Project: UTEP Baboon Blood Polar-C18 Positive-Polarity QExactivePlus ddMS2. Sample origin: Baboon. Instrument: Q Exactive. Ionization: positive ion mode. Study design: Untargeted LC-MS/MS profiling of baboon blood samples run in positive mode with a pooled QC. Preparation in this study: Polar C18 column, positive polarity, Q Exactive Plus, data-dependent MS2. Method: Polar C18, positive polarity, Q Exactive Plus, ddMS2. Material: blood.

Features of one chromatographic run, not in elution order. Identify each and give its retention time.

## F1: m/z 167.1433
{167.1430, 1000} [C11H19O+ (precursor)]|{149.1324, 722} [C11H17+ (H2O lost)]|{83.0855, 350} [C6H11+ (C5H8O lost)]|{69.0700, 330} [C5H9+ (C6H10O lost)]|{107.0855, 203} [C8H11+ (C3H8O lost)]|{93.0699, 193} [C7H9+ (C4H10O lost)]|{81.0699, 181} [C6H9+ (C5H10O lost)]|{125.0963, 177} [C8H13O+ (C3H6 lost)]|{95.0855, 171} [C7H11+ (C4H8O lost)]|{109.1011, 150} [C8H13+ (C3H6O lost)]|{97.0648, 150} [C6H9O+ (C5H10 lost)]|{111.0804, 139} [C7H11O+ (C4H8 lost)]|{121.1011, 129} [C9H13+ (C2H6O lost)]|{55.0545, 125} [C4H7+]|{97.1012, 100} [C7H13+ (C4H6O lost)]|{150.1358, 94}|{67.0543, 87} [C5H7+]|{71.0492, 82} [C4H7O+ (C7H12 lost)]
ID: Ion formula C11H19O+; adduct and structure open. Elutes at 8.2 min.

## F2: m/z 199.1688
{163.1480, 1000} [C12H19+ (2 H2O lost)]|{83.0855, 829} [C6H11+]|{97.1012, 674} [C7H13+]|{69.0699, 616} [C5H9+]|{181.1586, 462} [C12H21O+ (H2O lost)]|{81.0699, 422} [C6H9+]|{107.0855, 390} [C8H11+ (C4H12O2 lost)]|{139.1117, 373} [C9H15O+ (C3H8O lost)]|{57.0701, 338} [C4H9+]|{55.0545, 324} [C4H7+]|{121.1011, 323} [C9H13+ (C3H10O2 lost)]|{97.0648, 258} [C6H9O+]|{95.0855, 251} [C7H11+]|{125.0961, 222} [C8H13O+ (C4H10O lost)]|{71.0856, 210} [C5H11+]|{111.0804, 207} [C7H11O+ (C5H12O lost)]|{93.0699, 193} [C7H9+]|{164.1514, 133}
ID: Ion formula C12H23O2+; adduct and structure open. Elutes at 8.2 min.
Candidates, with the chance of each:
5-Dodecanolide, CCCCCCCC1CCCC(=O)O1 as [M+H]+, p=0.09
3-hydroxylauric acid, CCCCCCCCCC(O)CC(=O)O as [M+H-H2O]+, p=0.06
12-Hydroxy lauric acid, O=C(O)CCCCCCCCCCCO as [M+H-H2O]+, p=0.04
other, p=0.81

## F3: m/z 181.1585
{181.1586, 1000} [C12H21O+ (precursor)]|{163.1480, 796} [C12H19+ (H2O lost)]|{83.0855, 412} [C6H11+ (C6H10O lost)]|{97.1012, 305} [C7H13+ (C5H8O lost)]|{107.0855, 285} [C8H11+ (C4H10O lost)]|{81.0699, 277} [C6H9+]|{69.0699, 263} [C5H9+]|{95.0855, 232} [C7H11+ (C5H10O lost)]|{121.1011, 216} [C9H13+ (C3H8O lost)]|{55.0545, 199} [C4H7+]|{140.0682, 198}|{97.0648, 146} [C6H9O+ (C6H12 lost)]|{93.0699, 141} [C7H9+ (C5H12O lost)]|{139.1117, 138} [C9H15O+ (C3H6 lost)]|{109.1012, 135} [C8H13+ (C4H8O lost)]|{111.0804, 122} [C7H11O+ (C5H10 lost)]|{123.1168, 99} [C9H15+ (C3H6O lost)]|{164.1514, 98}
ID: Ion formula C12H21O+; adduct and structure open. Elutes at 8.2 min.

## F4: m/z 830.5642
{184.0732, 1000}|{146.9816, 632} [C2H5NaO4P+]|{86.0964, 473} [C5H12N+]|{647.4991, 289}|{830.5652, 199} [C46H82NNaO8P+ (precursor)]|{771.4909, 183} [C43H73NaO8P+ (C3H9N lost)]|{646.4878, 115}|{648.4970, 96}|{770.4792, 67}|{772.4885, 63} [C42H72NNaO8P+ (C4H10 lost)]|{95.0855, 54} [C7H11+]|{124.9997, 51}|{81.0698, 44} [C6H9+]|{71.0730, 42}|{67.0543, 39}|{185.0769, 38}|{89.0596, 33}|{91.0542, 30}
ID: Ion formula C46H82NNaO8P+; adduct and structure open. Class: Glycerophospholipids. Elutes at 8.5 min.

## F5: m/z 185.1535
{149.1324, 1000} [C11H17+ (2 H2O lost)]|{83.0855, 748} [C6H11+]|{69.0699, 637} [C5H9+]|{167.1430, 496} [C11H19O+ (H2O lost)]|{97.1012, 327} [C7H13+ (C4H8O2 lost)]|{125.0961, 274} [C8H13O+ (C3H8O lost)]|{107.0855, 269} [C8H11+ (C3H10O2 lost)]|{93.0698, 249} [C7H9+ (C4H12O2 lost)]|{97.0648, 230} [C6H9O+ (C5H12O lost)]|{55.0545, 220} [C4H7+]|{57.0702, 213} [C4H9+]|{111.0804, 207} [C7H11O+ (C4H10O lost)]|{121.1011, 192} [C9H13+ (C2H8O2 lost)]|{81.0699, 191} [C6H9+]|{109.1012, 172} [C8H13+ (C3H8O2 lost)]|{95.0855, 170} [C7H11+ (C4H10O2 lost)]|{143.1067, 133} [C8H15O2+ (C3H6 lost)]|{71.0856, 124} [C5H11+]
ID: Ion formula C11H21O2+; adduct and structure open. Elutes at 8.2 min.

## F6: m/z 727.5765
{184.0733, 1000} [C5H15NO4P+]|{89.0597, 212}|{59.0494, 129} [C3H7O+]|{133.0859, 94}|{86.0964, 72} [C5H12N+]|{103.0753, 55} [C5H11O2+]|{87.0440, 41} [C4H7O2+]|{147.1015, 34}|{185.0769, 34}|{124.9998, 30}|{101.0597, 28}|{73.0284, 26}|{177.1122, 24}|{57.0701, 22}|{191.1278, 22}
ID: [M+H]+ of SM 36:3;O2, C41H79N2O6P (rule-based lipid annotation). Elutes at 9.3 min.

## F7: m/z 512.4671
{85.0284, 1000} [C4H5O2+]|{512.4669, 545} [C31H62NO4+ (precursor)]|{60.0810, 120} [C3H10N+]|{453.3937, 34}|{86.0317, 27}|{144.1019, 27}|{57.0702, 23}|{71.0856, 23}|{89.0597, 21}
ID: [M+H]+ of CAR 24:0, C31H61NO4 (rule-based lipid annotation). Branching and the place of the chain on the backbone are not determined. Elutes at 8.4 min.

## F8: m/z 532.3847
{173.0808, 1000} [C8H13O4+]|{159.0651, 630} [C7H11O4+]|{395.3153, 447} [C24H43O4+]|{381.2996, 326} [C23H41O4+]|{57.0338, 200} [C3H5O+]|{396.3185, 104}|{95.0855, 70} [C7H11+]|{382.3032, 67}|{81.0699, 63} [C6H9+]|{174.0842, 61}|{69.0699, 50} [C5H9+]|{97.1012, 49} [C7H13+]|{83.0855, 48} [C6H11+]|{265.2523, 46} [C18H33O+]|{109.1011, 43} [C8H13+]|{160.0683, 36}|{117.0547, 36}|{121.1011, 33}
ID: C28H54NO8+; most likely C28H50O8 as [M+NH4]+. No structure assigned. Another ion of the same compound would help confirm this. Elutes at 9.1 min.

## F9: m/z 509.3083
{509.3081, 1000} [C26H46NaO8+ (precursor)]|{449.2869, 366} [C24H42NaO6+ (C2H4O2 lost)]|{351.2502, 102} [C19H36NaO4+]|{450.2903, 82}|{389.2660, 64} [C22H38NaO4+]|{367.2840, 54} [C22H39O4+]|{159.0651, 35} [C7H11O4+]|{181.0471, 30} [C7H10NaO4+]|{352.2535, 16}|{95.0855, 12}|{368.2866, 11}|{390.2688, 10}|{81.0699, 10}|{251.2366, 10}|{291.2292, 9}|{83.0855, 8}|{97.1012, 8}|{83.0102, 8}
ID: C26H46NaO8+; most likely C26H46O8 as [M+Na]+. No structure assigned. Elutes at 8.7 min.
Candidates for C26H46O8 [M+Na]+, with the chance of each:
CCCCCCC(CCCCCCCCCC(=O)OCC(COC(C)=O)OC(C)=O)OC(C)=O (in silico), p=0.15
CCCCCC(CCCCCCCCCCC(=O)OCC(COC(C)=O)OC(C)=O)OC(C)=O (in silico), p=0.05
other, p=0.80

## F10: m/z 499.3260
{159.0651, 1000} [C7H11O4+]|{379.2840, 276} [C23H39O4+]|{95.0855, 229} [C7H11+]|{81.0699, 212} [C6H9+]|{263.2369, 169} [C18H31O+]|{109.1012, 139} [C8H13+]|{245.2263, 131} [C18H29+]|{67.0543, 127} [C5H7+]|{117.0546, 97} [C5H9O3+]|{83.0855, 83} [C6H11+]|{57.0338, 80} [C3H5O+]|{397.2944, 76} [C23H41O5+]|{123.1167, 72} [C9H15+]|{69.0699, 69} [C5H9+]|{121.1011, 65} [C9H13+]|{133.1012, 63} [C10H13+]|{57.0702, 63} [C4H9+]|{380.2874, 58}
ID: C27H47O8+; most likely C27H46O8 as [M+H]+. No structure assigned. Class: Glycerolipids. Elutes at 8.5 min.
Candidates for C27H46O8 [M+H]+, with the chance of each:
2,3-diacetyloxypropyl 12-acetyloxyoctadec-9-enoate, CCCCCCC(CC=CCCCCCCCC(=O)OCC(COC(C)=O)OC(C)=O)OC(C)=O, p=0.26
2,3-diacetyloxypropyl (E)-3-acetyloxyoctadec-9-enoate, CCCCCCCCC=CCCCCCC(CC(=O)OCC(COC(C)=O)OC(C)=O)OC(C)=O, p=0.06
other, p=0.68

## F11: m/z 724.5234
{89.0597, 1000}|{59.0494, 660} [C3H7O+]|{184.0733, 456} [C5H15NO4P+]|{361.2735, 446} [C23H37O3+]|{133.0859, 442}|{103.0753, 247} [C5H11O2+]|{364.2607, 223} [C18H39NO4P+]|{147.1014, 204} [C7H15O3+]|{87.0440, 199} [C4H7O2+]|{81.0699, 146} [C6H9+]|{101.0597, 145} [C5H9O2+]|{185.0769, 134}|{95.0855, 125} [C7H11+]|{177.1121, 125}|{57.0702, 122} [C4H9+]|{73.0284, 121} [C3H5O2+]|{67.0544, 120} [C5H7+]|{191.1277, 113} [C9H19O4+]
ID: Ion formula C41H75NO7P+; adduct and structure open. Class: Glycerophospholipids. Elutes at 9.3 min.

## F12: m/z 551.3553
{551.3555, 1000} [C29H52NaO8+ (precursor)]|{491.3340, 355} [C27H48NaO6+ (C2H4O2 lost)]|{492.3373, 86}|{393.2973, 73} [C22H42NaO4+]|{431.3128, 62} [C25H44NaO4+]|{409.3309, 42} [C25H45O4+]|{159.0651, 32} [C7H11O4+]|{181.0470, 29} [C7H10NaO4+]|{394.3012, 18}|{432.3164, 14}|{410.3339, 13}|{97.1012, 12}|{95.0854, 12}|{69.0700, 10}|{293.2835, 10}|{83.0855, 10}|{109.1012, 10}|{81.0699, 10}
ID: C29H52NaO8+; most likely C29H52O8 as [M+Na]+. No structure assigned. Elutes at 9.3 min.

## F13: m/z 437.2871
{437.2872, 1000} [C23H42NaO6+ (precursor)]|{155.0315, 782} [C5H8NaO4+]|{337.1822, 155}|{378.2093, 118}|{305.2452, 75} [C18H34NaO2+]|{377.2664, 71} [C21H38NaO4+ (C2H4O2 lost)]|{355.1931, 61}|{89.0597, 44}|{335.1634, 39}|{336.1855, 35}|{156.0352, 33}|{196.0576, 27}|{184.0735, 24}|{377.2129, 22}|{57.0702, 22}|{378.2686, 18}|{86.0962, 17}|{133.0858, 16}
ID: C23H42NaO6+; most likely C23H42O6 as [M+Na]+. No structure assigned. Elutes at 8.3 min.

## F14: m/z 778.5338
{146.9817, 1000} [C2H5NaO4P+]|{86.0964, 433} [C5H12N+]|{595.4694, 353}|{778.5339, 280} [C42H78NNaO8P+ (precursor)]|{719.4611, 260} [C39H69NaO8P+ (C3H9N lost)]|{596.4725, 111}|{573.4871, 105}|{81.0699, 101} [C6H9+]|{720.4649, 86}|{95.0855, 85} [C7H11+]|{184.0733, 82}|{67.0543, 71} [C5H7+]|{69.0700, 49} [C5H9+]|{83.0855, 48} [C6H11+]|{121.1011, 43} [C9H13+]|{109.1012, 39}|{71.0730, 37}|{93.0698, 32}
ID: C42H78NNaO8P+; most likely C42H78NO8P as [M+Na]+. No structure assigned. Class: Glycerophospholipids. Elutes at 8.5 min.

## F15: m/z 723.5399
{540.4751, 1000} [C34H63NNaO2+]|{664.4670, 721} [C36H68NNaO6P+ (C3H9N lost)]|{86.0964, 627} [C5H12N+]|{146.9817, 527} [C2H5NaO4P+]|{723.5406, 459} [C39H77N2NaO6P+ (precursor)]|{541.4785, 302}|{665.4705, 244}|{89.0596, 200}|{59.0494, 122} [C3H7O+]|{133.0859, 87}|{184.0732, 48}|{500.4827, 47} [C34H62NO+]|{103.0753, 45} [C5H11O2+]|{71.0730, 45}|{87.0440, 41} [C4H7O2+]|{361.2732, 40}|{147.1016, 33}|{280.2630, 31}
ID: C39H77N2NaO6P+; most likely C39H77N2O6P as [M+Na]+. No structure assigned. Class: Sphingolipids. Elutes at 9.1 min.

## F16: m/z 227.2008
{69.0699, 1000} [C5H9+]|{191.1793, 958} [C14H23+ (2 H2O lost)]|{83.0855, 754} [C6H11+]|{149.1324, 692} [C11H17+ (C3H10O2 lost)]|{135.1167, 611}|{57.0701, 607} [C4H9+]|{97.1011, 571} [C7H13+]|{95.0855, 530} [C7H11+]|{167.1430, 507} [C11H19O+ (C3H8O lost)]|{121.1011, 500} [C9H13+]|{209.1899, 488} [C14H25O+ (H2O lost)]|{71.0855, 448} [C5H11+]|{109.1011, 425} [C8H13+]|{81.0699, 418} [C6H9+]|{107.0854, 341} [C8H11+]|{97.0648, 332} [C6H9O+]|{125.0960, 296} [C8H13O+]|{111.1167, 284} [C8H15+]
ID: Ion formula C14H27O2+; adduct and structure open. Elutes at 8.2 min.

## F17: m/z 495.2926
{495.2922, 1000} [C25H44NaO8+ (precursor)]|{435.2714, 363} [C23H40NaO6+ (C2H4O2 lost)]|{337.2349, 118} [C18H34NaO4+]|{184.0733, 89} [C9H12O4+•]|{436.2750, 81}|{375.2502, 65} [C21H36NaO4+]|{104.1070, 62}|{353.2684, 48} [C21H37O4+]|{159.0649, 34} [C7H11O4+]|{181.0470, 27} [C7H10NaO4+]|{338.2376, 18}|{376.2552, 15}|{86.0965, 12}|{81.0699, 12}|{95.0856, 12}|{83.0856, 11}|{237.2215, 10}|{89.0596, 9}
ID: C25H44NaO8+; most likely C25H44O8 as [M+Na]+. No structure assigned. Class: Carboxylic acids and derivatives. Elutes at 8.4 min.

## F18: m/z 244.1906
{163.1480, 1000} [C12H19+ (CH7NO3 lost)]|{181.1586, 915} [C12H21O+ (CH5NO2 lost)]|{83.0855, 685} [C6H11+]|{97.1011, 622} [C7H13+]|{81.0699, 546} [C6H9+]|{121.1011, 341} [C9H13+]|{95.0855, 295} [C7H11+]|{244.1902, 279} [C13H26NO3+ (precursor)]|{107.0855, 270} [C8H11+]|{69.0699, 263} [C5H9+]|{226.1799, 233} [C13H24NO2+ (H2O lost)]|{55.0545, 158} [C4H7+]|{111.0804, 149} [C7H11O+]|{198.1852, 148} [C12H24NO+ (CH2O2 lost)]|{67.0543, 130} [C5H7+]|{93.0698, 127} [C7H9+]|{97.0647, 127} [C6H9O+]|{111.1168, 117}
ID: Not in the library, but it fragments like Brassylic acid (O=C(O)CCCCCCCCCCCC(=O)O) offset by -0.9840 = +HN -O. Likely C13H25NO3, observed as [M+H]+. Reads as O replaced by NH (such as acid to amide). The formula is firmer than the structure. Elutes at 8.7 min.

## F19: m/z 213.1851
{177.1637, 1000} [C13H21+ (2 H2O lost)]|{69.0699, 715} [C5H9+]|{97.1011, 635} [C7H13+]|{83.0855, 561} [C6H11+]|{95.0855, 543} [C7H11+]|{135.1167, 511} [C10H15+ (C3H10O2 lost)]|{121.1011, 504}|{195.1743, 475} [C13H23O+ (H2O lost)]|{81.0699, 438} [C6H9+]|{57.0701, 432} [C4H9+]|{153.1273, 422} [C10H17O+ (C3H8O lost)]|{71.0855, 325} [C5H11+]|{107.0855, 317} [C8H11+]|{97.0648, 303} [C6H9O+]|{139.1116, 249} [C9H15O+ (C4H10O lost)]|{111.1167, 247} [C8H15+]|{55.0545, 243} [C4H7+]|{125.0960, 236} [C8H13O+ (C5H12O lost)]
ID: Ion formula C13H25O2+; adduct and structure open. Elutes at 8.2 min.
Candidates, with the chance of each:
13-Hydroxytridecanoic acid, O=C(O)CCCCCCCCCCCCO as [M+H-H2O]+, p=0.04
delta-Tridecalactone, CCCCCCCCC1CCCC(=O)O1 as [M+H]+, p=0.04
8-hydroxytridecanoic acid, CCCCCC(O)CCCCCCC(=O)O as [M+H-H2O]+, p=0.03
other, p=0.89

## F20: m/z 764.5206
{623.5025, 1000} [C41H67O4+]|{624.5059, 377}|{95.0855, 227} [C7H11+]|{57.0702, 200} [C4H9+]|{81.0699, 189} [C6H9+]|{91.0542, 183} [C7H7+]|{71.0855, 180} [C5H11+]|{67.0543, 161} [C5H7+]|{93.0698, 141} [C7H9+]|{79.0542, 126} [C6H7+]|{85.1011, 114} [C6H13+]|{109.1011, 113} [C8H13+]|{131.0855, 109} [C10H11+]|{184.0733, 103} [C5H15NO4P+]|{105.0698, 101} [C8H9+]|{117.0698, 90} [C9H9+]|{119.0855, 89} [C9H11+]|{83.0855, 86} [C6H11+]
ID: Ion formula C43H75NO8P+; adduct and structure open. Class: Glycerophospholipids. Elutes at 8.2 min.

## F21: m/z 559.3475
{159.0651, 1000} [C7H11O4+]|{379.2839, 223} [C23H39O4+]|{263.2370, 173} [C18H31O+]|{81.0699, 148} [C6H9+]|{95.0855, 136} [C7H11+]|{499.3266, 131} [C27H47O8+ (C2H4O2 lost)]|{245.2261, 96} [C18H29+]|{117.0545, 90} [C5H9O3+]|{109.1012, 88} [C8H13+]|{397.2950, 85} [C23H41O5+]|{67.0543, 65} [C5H7+]|{57.0338, 60} [C3H5O+]|{83.0855, 56} [C6H11+]|{123.1169, 49} [C9H15+]|{380.2872, 49}|{121.1011, 49} [C9H13+]|{160.0683, 45}|{133.1011, 42} [C10H13+]
ID: C29H51O10+; most likely C29H50O10 as [M+H]+. No structure assigned. Elutes at 8.5 min.
Candidates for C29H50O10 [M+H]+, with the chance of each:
2,3-diacetyloxypropyl 9,10-diacetyloxyoctadecanoate, CCCCCCCCC(OC(C)=O)C(CCCCCCCC(=O)OCC(COC(C)=O)OC(C)=O)OC(C)=O, p=0.11
other, p=0.89

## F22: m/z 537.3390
{537.3398, 1000} [C28H50NaO8+ (precursor)]|{477.3184, 265} [C26H46NaO6+ (C2H4O2 lost)]|{379.2819, 76} [C21H40NaO4+]|{478.3225, 58}|{463.3033, 50} [C25H44NaO6+ (C3H6O2 lost)]|{417.2972, 46} [C24H42NaO4+]|{89.0596, 36}|{395.3139, 31}|{181.0471, 28} [C7H10NaO4+]|{159.0652, 27} [C7H11O4+]|{403.2824, 18} [C23H40NaO4+]|{59.0492, 18} [C3H7O+]|{380.2847, 14}|{264.2681, 12}|{95.0855, 12} [C7H11+]|{381.3001, 12} [C23H41O4+]|{464.3070, 12}|{57.0700, 11} [C4H9+]
ID: C28H50NaO8+; most likely C28H50O8 as [M+Na]+. No structure assigned. Elutes at 9.1 min.

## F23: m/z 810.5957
{184.0731, 1000} [C5H15NO4P+]|{185.0767, 121}|{86.0963, 112} [C5H12N+]|{186.0775, 71}|{124.9997, 45} [C2H6O4P+]|{146.9816, 35}|{60.0810, 25}
ID: C46H85NO8P+; most likely C46H84NO8P as [M+H]+. No structure assigned. Elutes at 9.1 min.

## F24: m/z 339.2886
{339.2892, 1000} [C21H39O3+ (precursor)]|{69.0700, 317} [C5H9+]|{83.0855, 286} [C6H11+]|{95.0855, 255} [C7H11+]|{81.0699, 215} [C6H9+]|{97.1012, 211} [C7H13+]|{109.1012, 140} [C8H13+]|{57.0702, 137} [C4H9+]|{55.0546, 135} [C4H7+]|{57.0338, 135} [C3H5O+]|{121.1011, 130} [C9H13+]|{67.0543, 126} [C5H7+]|{135.1168, 113} [C10H15+]|{265.2526, 97} [C18H33O+ (C3H6O2 lost)]|{71.0856, 90} [C5H11+]|{111.1168, 77} [C8H15+]|{149.1325, 62} [C11H17+]|{93.0699, 61} [C7H9+]
ID: Ion formula C21H39O3+; adduct and structure open. Class: Glycerolipids. Elutes at 8.4 min.
